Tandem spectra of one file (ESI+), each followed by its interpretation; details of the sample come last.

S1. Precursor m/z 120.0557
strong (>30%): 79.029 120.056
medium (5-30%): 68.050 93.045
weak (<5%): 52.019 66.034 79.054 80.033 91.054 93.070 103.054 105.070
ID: Composition C6H6N3+; not identified further. RT = 3 s.
Peaks: 52.019: C3H2N+ (C3H4N2 lost); 66.034: C4H4N+ (C2H2N2 lost); 79.029: C4H3N2+ (C2H3N lost); 93.045: C5H5N2+ (HCN lost); 120.056: C6H6N3+ (precursor)

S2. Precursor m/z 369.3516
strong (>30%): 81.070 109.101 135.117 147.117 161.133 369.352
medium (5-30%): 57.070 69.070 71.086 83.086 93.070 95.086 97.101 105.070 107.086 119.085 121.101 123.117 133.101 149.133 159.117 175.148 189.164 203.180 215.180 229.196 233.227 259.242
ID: Composition C27H45+; not identified further. Likely class: Steroids and steroid derivatives. RT = 3 s.
Peaks: 57.070: C4H9+; 69.070: C5H9+; 71.086: C5H11+; 81.070: C6H9+; 83.086: C6H11+; 93.070: C7H9+; 95.086: C7H11+; 97.101: C7H13+; 105.070: C8H9+; 107.086: C8H11+; 109.101: C8H13+; 119.085: C9H11+; 123.117: C9H15+; 135.117: C10H15+; 147.117: C11H15+; 149.133: C11H17+; 159.117: C12H15+; 161.133: C12H17+; 175.148: C13H19+; 189.164: C14H21+; 203.180: C15H23+; 215.180: C16H23+; 229.196: C17H25+; 233.227: C17H29+; 259.242: C19H31+; 369.352: C27H45+ (precursor)

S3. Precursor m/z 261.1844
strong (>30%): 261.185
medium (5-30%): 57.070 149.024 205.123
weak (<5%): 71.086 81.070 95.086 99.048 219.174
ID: Composition C17H25O2+; not identified further. RT = 4 s.
Possible structures for C17H24O2 [M+H]+ (probability): 1-(3,5-ditert-butyl-4-hydroxyphenyl)prop-2-en-1-one, C=CC(=O)c1cc(C(C)(C)C)c(O)c(C(C)(C)C)c1 (8%); 6,8-ditert-butyl-3,4-dihydrochromen-2-one, CC(C)(C)c1cc2c(c(C(C)(C)C)c1)OC(=O)CC2 (3%); CC(=O)c1cc(C(C)(C)C)c(C=O)c(C(C)(C)C)c1 (in silico) (3%); something else (86%)
Peaks: 57.070: C4H9+; 71.086: C5H11+; 81.070: C6H9+; 95.086: C7H11+; 205.123: C13H17O2+ (C4H8 lost); 219.174: C15H23O+ (C2H2O lost); 261.185: C17H25O2+ (precursor)

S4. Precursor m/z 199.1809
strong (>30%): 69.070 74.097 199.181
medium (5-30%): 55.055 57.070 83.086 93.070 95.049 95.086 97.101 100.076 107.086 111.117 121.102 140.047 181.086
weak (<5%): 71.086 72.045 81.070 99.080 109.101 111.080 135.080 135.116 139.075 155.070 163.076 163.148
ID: C11H23N2O+; most likely C11H22N2O as [M+H]+. No structure assigned. RT = 5 s.
Possible structures for C11H22N2O [M+H]+ (probability): 3-cyclohexyl-1,1-diethylurea, CCN(CC)C(=O)NC1CCCCC1 (32%); something else (68%)
Peaks: 55.055: C4H7+; 57.070: C4H9+; 69.070: C5H9+; 71.086: C5H11+; 72.045: C3H6NO+; 74.097: C4H12N+; 81.070: C6H9+; 83.086: C6H11+; 93.070: C7H9+; 95.049: C6H7O+; 95.086: C7H11+; 97.101: C7H13+; 100.076: C5H10NO+ (C6H13N lost); 107.086: C8H11+ (C3H12N2O lost); 111.080: C7H11O+ (C4H12N2 lost); 111.117: C8H15+ (C3H8N2O lost); 199.181: C11H23N2O+ (precursor)

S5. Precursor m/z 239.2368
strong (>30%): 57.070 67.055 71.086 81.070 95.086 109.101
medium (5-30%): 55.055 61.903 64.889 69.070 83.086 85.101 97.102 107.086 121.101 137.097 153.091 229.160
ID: Composition C16H31O+; not identified further. Likely class: Fatty Acyls. RT = 6 s.
Peaks: 55.055: C4H7+; 57.070: C4H9+; 67.055: C5H7+; 69.070: C5H9+; 71.086: C5H11+; 81.070: C6H9+; 83.086: C6H11+; 85.101: C6H13+; 95.086: C7H11+; 97.102: C7H13+; 107.086: C8H11+; 109.101: C8H13+

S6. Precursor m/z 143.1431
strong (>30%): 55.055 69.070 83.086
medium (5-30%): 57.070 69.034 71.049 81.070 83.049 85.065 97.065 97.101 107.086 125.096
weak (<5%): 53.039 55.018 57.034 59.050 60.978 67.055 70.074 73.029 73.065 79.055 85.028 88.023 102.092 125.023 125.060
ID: C9H19O+; most likely C9H18O as [M+H]+. No structure assigned. RT = 11 s.
Peaks: 55.055: C4H7+ (C5H12O lost); 57.034: C3H5O+ (C6H14 lost); 57.070: C4H9+ (C5H10O lost); 69.070: C5H9+ (C4H10O lost); 71.049: C4H7O+ (C5H12 lost); 81.070: C6H9+ (C3H10O lost); 83.086: C6H11+ (C3H8O lost); 85.065: C5H9O+ (C4H10 lost); 97.101: C7H13+ (C2H6O lost)

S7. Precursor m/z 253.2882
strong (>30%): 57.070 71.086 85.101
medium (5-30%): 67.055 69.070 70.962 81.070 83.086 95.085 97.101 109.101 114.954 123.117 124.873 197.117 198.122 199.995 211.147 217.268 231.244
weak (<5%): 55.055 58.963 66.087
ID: Composition C18H37+; not identified further. RT = 12 s.
Peaks: 55.055: C4H7+; 57.070: C4H9+; 69.070: C5H9+; 71.086: C5H11+; 83.086: C6H11+; 85.101: C6H13+; 97.101: C7H13+

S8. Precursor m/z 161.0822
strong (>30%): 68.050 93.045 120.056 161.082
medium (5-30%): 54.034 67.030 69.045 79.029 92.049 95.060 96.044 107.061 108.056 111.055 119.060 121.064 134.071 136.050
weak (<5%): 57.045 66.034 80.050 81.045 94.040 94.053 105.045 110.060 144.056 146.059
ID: Composition C8H9N4+; not identified further. RT = 13 s.
Peaks: 54.034: C3H4N+; 66.034: C4H4N+ (C4H5N3 lost); 67.030: C3H3N2+ (C5H6N2 lost); 68.050: C4H6N+ (C4H3N3 lost); 69.045: C3H5N2+ (C5H4N2 lost); 79.029: C4H3N2+ (C4H6N2 lost); 92.049: C6H6N+ (C2H3N3 lost); 93.045: C5H5N2+ (C3H4N2 lost); 94.040: C4H4N3+ (C4H5N lost); 95.060: C5H7N2+ (C3H2N2 lost); 105.045: C6H5N2+ (C2H4N2 lost); 107.061: C6H7N2+ (C2H2N2 lost); 108.056: C5H6N3+ (C3H3N lost); 119.060: C7H7N2+ (CH2N2 lost); 120.056: C6H6N3+ (C2H3N lost); 121.064: C6H7N3+•; 134.071: C7H8N3+ (HCN lost); 161.082: C8H9N4+ (precursor)

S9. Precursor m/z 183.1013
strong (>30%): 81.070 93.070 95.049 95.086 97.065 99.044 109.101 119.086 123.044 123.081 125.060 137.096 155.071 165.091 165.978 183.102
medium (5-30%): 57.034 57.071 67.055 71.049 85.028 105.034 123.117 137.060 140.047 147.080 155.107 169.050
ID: Composition C10H15O3+; not identified further. RT = 14 s.
Peaks: 57.034: C3H5O+; 57.071: C4H9+; 67.055: C5H7+; 71.049: C4H7O+; 81.070: C6H9+; 85.028: C4H5O2+ (C6H10O lost); 93.070: C7H9+ (C3H6O3 lost); 95.049: C6H7O+ (C4H8O2 lost); 95.086: C7H11+ (C3H4O3 lost); 97.065: C6H9O+ (C4H6O2 lost); 99.044: C5H7O2+ (C5H8O lost); 105.034: C7H5O+ (C3H10O2 lost); 109.101: C8H13+ (C2H2O3 lost); 119.086: C9H11+ (CH2O2 + H2O lost); 123.044: C7H7O2+ (C3H8O lost); 125.060: C7H9O2+ (C3H6O lost); 137.060: C8H9O2+ (C2H6O lost); 137.096: C9H13O+ (CH2O2 lost); 140.047: C7H8O3+•; 147.080: C10H11O+ (2 H2O lost); 155.071: C8H11O3+ (C2H4 lost); 155.107: C9H15O2+ (CO lost); 165.091: C10H13O2+ (H2O lost); 183.102: C10H15O3+ (precursor)

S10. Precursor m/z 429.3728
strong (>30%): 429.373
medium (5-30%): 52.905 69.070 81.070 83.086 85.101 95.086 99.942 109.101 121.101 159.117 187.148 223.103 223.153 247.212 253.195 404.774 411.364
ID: Composition C29H49O2+; not identified further. RT = 15 s.
Peaks: 69.070: C5H9+; 81.070: C6H9+; 83.086: C6H11+; 85.101: C6H13+; 95.086: C7H11+; 109.101: C8H13+; 159.117: C12H15+; 187.148: C14H19+; 411.364: C29H47O+ (H2O lost); 429.373: C29H49O2+ (precursor)

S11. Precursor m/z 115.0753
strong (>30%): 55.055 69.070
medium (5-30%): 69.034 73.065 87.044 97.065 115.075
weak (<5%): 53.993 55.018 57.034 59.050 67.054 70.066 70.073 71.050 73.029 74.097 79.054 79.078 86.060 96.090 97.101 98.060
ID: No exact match. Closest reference: Mevalolactone, CC1(O)CCOC(=O)C1 ([M+H]+ 131.0703), shifted by -15.9949 (-O). Formula C6H10O2, [M+H]+. Likely change: one oxygen fewer (a deoxy form). RT = 18 s.
Peaks: 55.055: C4H7+ (C2H4O2 lost); 59.050: C3H7O+ (C3H4O lost); 67.054: C5H7+ (CH4O2 lost); 69.034: C4H5O+ (C2H6O lost); 69.070: C5H9+ (CH2O2 lost); 71.050: C4H7O+ (C2H4O lost); 73.065: C4H9O+ (C2H2O lost); 79.054: C6H7+ (2 H2O lost); 87.044: C4H7O2+ (C2H4 lost); 97.065: C6H9O+ (H2O lost); 115.075: C6H11O2+ (precursor)

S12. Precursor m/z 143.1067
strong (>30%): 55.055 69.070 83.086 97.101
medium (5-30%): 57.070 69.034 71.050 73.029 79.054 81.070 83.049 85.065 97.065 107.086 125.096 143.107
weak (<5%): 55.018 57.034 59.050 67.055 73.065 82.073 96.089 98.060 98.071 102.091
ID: C8H15O2+; most likely C8H14O2 as [M+H]+. No structure assigned. RT = 25 s.
Possible structures for C8H14O2 [M+H]+ (probability): CCCC1CCCC(=O)O1 (10%); something else (90%)
Peaks: 55.055: C4H7+ (C4H8O2 lost); 57.070: C4H9+ (C4H6O2 lost); 67.055: C5H7+ (C3H8O2 lost); 69.034: C4H5O+ (C4H10O lost); 69.070: C5H9+ (C3H6O2 lost); 71.050: C4H7O+ (C4H8O lost); 73.029: C3H5O2+ (C5H10 lost); 79.054: C6H7+ (C2H8O2 lost); 81.070: C6H9+ (C2H6O2 lost); 83.049: C5H7O+ (C3H8O lost); 83.086: C6H11+ (C2H4O2 lost); 85.065: C5H9O+ (C3H6O lost); 97.065: C6H9O+ (C2H6O lost); 97.101: C7H13+ (CH2O2 lost); 107.086: C8H11+ (2 H2O lost); 143.107: C8H15O2+ (precursor)

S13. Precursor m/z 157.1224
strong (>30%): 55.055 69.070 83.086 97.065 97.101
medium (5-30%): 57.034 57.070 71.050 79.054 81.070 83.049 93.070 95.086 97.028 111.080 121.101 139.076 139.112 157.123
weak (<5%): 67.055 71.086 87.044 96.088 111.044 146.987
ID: C9H17O2+; most likely C9H16O2 as [M+H]+. No structure assigned. RT = 27 s.
Possible structures for C9H16O2 [M+H]+ (probability): Hept-trans-2-en-1-yl acetate, CCCCC=CCOC(C)=O (7%); hex-2-en-1-yl propanoate, CCCC=CCOC(=O)CC (6%); Delta-nonalactone, CCCCC1CCCC(=O)O1 (4%); Allyl hexanoate, C=CCOC(=O)CCCCC (3%); something else (80%)
Peaks: 55.055: C4H7+; 57.034: C3H5O+; 57.070: C4H9+; 67.055: C5H7+ (C4H10O2 lost); 69.070: C5H9+ (C4H8O2 lost); 71.050: C4H7O+ (C5H10O lost); 71.086: C5H11+ (C4H6O2 lost); 79.054: C6H7+ (C3H10O2 lost); 81.070: C6H9+ (C3H8O2 lost); 83.049: C5H7O+ (C4H10O lost); 83.086: C6H11+ (C3H6O2 lost); 87.044: C4H7O2+ (C5H10 lost); 93.070: C7H9+ (C2H8O2 lost); 95.086: C7H11+ (C2H6O2 lost); 97.065: C6H9O+ (C3H8O lost); 97.101: C7H13+ (C2H4O2 lost); 111.080: C7H11O+ (C2H6O lost); 139.112: C9H15O+ (H2O lost); 157.123: C9H17O2+ (precursor)

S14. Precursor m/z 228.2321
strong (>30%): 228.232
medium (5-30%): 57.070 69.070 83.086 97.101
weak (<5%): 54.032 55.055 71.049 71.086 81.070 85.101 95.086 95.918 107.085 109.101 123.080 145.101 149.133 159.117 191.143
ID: Composition C14H30NO+; not identified further. RT = 29 s.
Peaks: 55.055: C4H7+; 57.070: C4H9+; 69.070: C5H9+; 71.049: C4H7O+; 71.086: C5H11+; 81.070: C6H9+; 83.086: C6H11+; 85.101: C6H13+; 95.086: C7H11+; 97.101: C7H13+; 107.085: C8H11+; 109.101: C8H13+; 228.232: C14H30NO+ (precursor)

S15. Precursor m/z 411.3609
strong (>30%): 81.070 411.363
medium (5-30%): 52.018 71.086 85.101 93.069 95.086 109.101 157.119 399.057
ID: Composition C29H47O+; not identified further. RT = 29 s.
Possible structures for C29H46O [M+H]+ (probability): Stigmasta-3,5-dien-7-one, CCC(CCC(C)C1CCC2C3C(=O)C=C4C=CCCC4(C)C3CCC12C)C(C)C (7%); CCC(CCC(C)C1CCC2C3CC=C4CC(=O)C=CC4(C)C3CCC12C)C(C)C (4%); something else (89%)
Peaks: 71.086: C5H11+; 81.070: C6H9+; 85.101: C6H13+; 93.069: C7H9+; 95.086: C7H11+; 109.101: C8H13+; 411.363: C29H47O+ (precursor)

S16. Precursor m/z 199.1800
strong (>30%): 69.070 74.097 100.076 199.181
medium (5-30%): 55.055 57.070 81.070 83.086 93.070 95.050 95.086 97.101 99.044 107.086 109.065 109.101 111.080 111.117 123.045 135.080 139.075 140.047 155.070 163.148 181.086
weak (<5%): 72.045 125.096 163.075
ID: C11H23N2O+; most likely C11H22N2O as [M+H]+. No structure assigned. Likely class: Organic carbonic acids and derivatives. RT = 30 s.
Possible structures for C11H22N2O [M+H]+ (probability): 3-cyclohexyl-1,1-diethylurea, CCN(CC)C(=O)NC1CCCCC1 (32%); something else (68%)
Peaks: 55.055: C4H7+; 57.070: C4H9+; 69.070: C5H9+; 72.045: C3H6NO+; 74.097: C4H12N+; 81.070: C6H9+; 83.086: C6H11+; 93.070: C7H9+; 95.050: C6H7O+; 95.086: C7H11+; 97.101: C7H13+; 100.076: C5H10NO+ (C6H13N lost); 107.086: C8H11+ (C3H12N2O lost); 109.065: C7H9O+ (C4H14N2 lost); 109.101: C8H13+ (C3H10N2O lost); 111.080: C7H11O+ (C4H12N2 lost); 111.117: C8H15+ (C3H8N2O lost); 199.181: C11H23N2O+ (precursor)

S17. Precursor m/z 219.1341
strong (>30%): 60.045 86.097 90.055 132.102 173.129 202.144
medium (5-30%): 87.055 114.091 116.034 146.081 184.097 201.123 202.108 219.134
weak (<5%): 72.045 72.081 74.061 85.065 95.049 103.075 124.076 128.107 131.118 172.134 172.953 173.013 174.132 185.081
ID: C9H18N2O4, [M+H]+: Serylleucine or an isomer (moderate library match). O=C(O)C(CC(C)C)NC(=O)C(N)CO. RT = 33 s.
Peaks: 60.045: C2H6NO+; 72.081: C4H10N+; 86.097: C5H12N+; 87.055: C3H7N2O+; 90.055: C3H8NO2+; 128.107: C7H14NO+ (C2H5NO3 lost); 132.102: C6H14NO2+ (C3H5NO2 lost); 173.129: C8H17N2O2+ (CH2O2 lost); 184.097: C9H14NO3+ (H2O + NH3 lost); 201.123: C9H17N2O3+ (H2O lost); 202.108: C9H16NO4+ (NH3 lost); 219.134: C9H19N2O4+ (precursor)

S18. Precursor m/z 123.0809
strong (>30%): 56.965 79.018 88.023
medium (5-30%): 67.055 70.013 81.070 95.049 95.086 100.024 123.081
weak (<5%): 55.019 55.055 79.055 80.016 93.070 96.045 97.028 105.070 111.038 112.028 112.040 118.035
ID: C8H11O+; most likely C8H10O as [M+H]+. No structure assigned. RT = 34 s.
Peaks: 67.055: C5H7+ (C3H4O lost); 79.018: C5H3O+ (C3H8 lost); 81.070: C6H9+ (C2H2O lost); 95.049: C6H7O+ (C2H4 lost); 95.086: C7H11+ (CO lost)

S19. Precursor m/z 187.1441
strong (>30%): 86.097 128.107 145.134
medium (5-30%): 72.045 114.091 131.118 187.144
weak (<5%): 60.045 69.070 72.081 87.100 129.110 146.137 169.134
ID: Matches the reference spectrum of N-(5-acetamidopentyl)acetamide. Formula C9H18N2O2, ion [M+H]+, structure CC(=O)NCCCCCNC(C)=O. RT = 34 s.
Peaks: 60.045: C2H6NO+; 69.070: C5H9+; 72.045: C3H6NO+; 72.081: C4H10N+; 86.097: C5H12N+; 114.091: C6H12NO+ from *CCCCNC(C)=O; 128.107: C7H14NO+ from *CCCCCNC(C)=O; 131.118: C6H15N2O+ (C3H4O lost); 145.134: C7H17N2O+ (C2H2O lost); 169.134: C9H17N2O+ (H2O lost); 187.144: C9H19N2O2+ (precursor)

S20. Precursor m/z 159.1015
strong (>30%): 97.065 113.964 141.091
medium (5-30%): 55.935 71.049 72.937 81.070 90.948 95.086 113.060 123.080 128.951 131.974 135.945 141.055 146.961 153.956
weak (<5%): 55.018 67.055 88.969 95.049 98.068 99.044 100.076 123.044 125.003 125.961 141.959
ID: C8H15O3+; most likely C8H14O3 as [M+H]+. No structure assigned. RT = 36 s.
Peaks: 71.049: C4H7O+ (C4H8O2 lost); 81.070: C6H9+ (C2H6O3 lost); 95.049: C6H7O+ (C2H8O2 lost); 95.086: C7H11+ (CH2O2 + H2O lost); 97.065: C6H9O+ (C2H6O2 lost); 113.060: C6H9O2+ (C2H6O lost); 141.091: C8H13O2+ (H2O lost)

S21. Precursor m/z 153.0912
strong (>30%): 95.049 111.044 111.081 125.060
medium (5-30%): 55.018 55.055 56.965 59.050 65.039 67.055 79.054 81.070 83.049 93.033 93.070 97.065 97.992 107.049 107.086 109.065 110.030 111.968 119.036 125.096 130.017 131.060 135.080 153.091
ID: Composition C9H13O2+; not identified further. RT = 38 s.
Peaks: 55.018: C3H3O+ (C6H10O lost); 55.055: C4H7+ (C5H6O2 lost); 59.050: C3H7O+ (C6H6O lost); 65.039: C5H5+ (C4H8O2 lost); 67.055: C5H7+ (C4H6O2 lost); 79.054: C6H7+ (C3H6O2 lost); 81.070: C6H9+ (C3H4O2 lost); 83.049: C5H7O+ (C4H6O lost); 93.033: C6H5O+ (C3H8O lost); 93.070: C7H9+ (C2H4O2 lost); 95.049: C6H7O+ (C3H6O lost); 97.065: C6H9O+ (C3H4O lost); 107.049: C7H7O+ (C2H6O lost); 107.086: C8H11+ (CH2O2 lost); 109.065: C7H9O+ (C2H4O lost); 111.044: C6H7O2+ (C3H6 lost); 111.081: C7H11O+ (C2H2O lost); 125.060: C7H9O2+ (C2H4 lost); 135.080: C9H11O+ (H2O lost); 153.091: C9H13O2+ (precursor)

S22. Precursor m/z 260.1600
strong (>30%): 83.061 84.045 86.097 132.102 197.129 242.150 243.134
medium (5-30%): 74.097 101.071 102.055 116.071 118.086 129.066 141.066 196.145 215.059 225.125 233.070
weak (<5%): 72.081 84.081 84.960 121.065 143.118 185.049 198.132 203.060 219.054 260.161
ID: C11H22N3O4+; most likely C11H21N3O4 as [M+H]+. No structure assigned. RT = 39 s.
Possible structures for C11H21N3O4 [M+H]+ (probability): Gln-Ile, CCC(C)C(NC(=O)C(N)CCC(N)=O)C(=O)O (10%); Gln-Leu, CC(C)CC(NC(=O)C(N)CCC(N)=O)C(=O)O (6%); something else (84%)
Peaks: 72.081: C4H10N+; 74.097: C4H12N+; 83.061: C4H7N2+; 84.045: C4H6NO+; 84.081: C5H10N+; 86.097: C5H12N+; 101.071: C4H9N2O+; 102.055: C4H8NO2+; 116.071: C5H10NO2+; 118.086: C5H12NO2+; 129.066: C5H9N2O2+; 132.102: C6H14NO2+; 141.066: C6H9N2O2+; 143.118: C7H15N2O+; 196.145: C10H18N3O+ (CH2O2 + H2O lost); 197.129: C10H17N2O2+ (CH5NO2 lost); 225.125: C11H17N2O3+ (H2O + NH3 lost); 242.150: C11H20N3O3+ (H2O lost); 243.134: C11H19N2O4+ (NH3 lost); 260.161: C11H22N3O4+ (precursor)

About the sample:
Organism or sample type: Homo sapiens
Mass spectrometer: Q Exactive
Preparation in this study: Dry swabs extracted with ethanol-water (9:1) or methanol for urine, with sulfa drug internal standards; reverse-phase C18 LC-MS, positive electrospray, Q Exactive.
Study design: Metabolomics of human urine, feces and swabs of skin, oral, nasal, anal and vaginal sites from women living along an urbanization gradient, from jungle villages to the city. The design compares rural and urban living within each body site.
Sample metadata: material: vagina; method: C18 positive ESI, Q Exactive; clinical group: healthy; extract: ethanol-water (9:1)
Dataset: Amerindians UrbanizationGradient
Tags: feces, urine, skin, urban
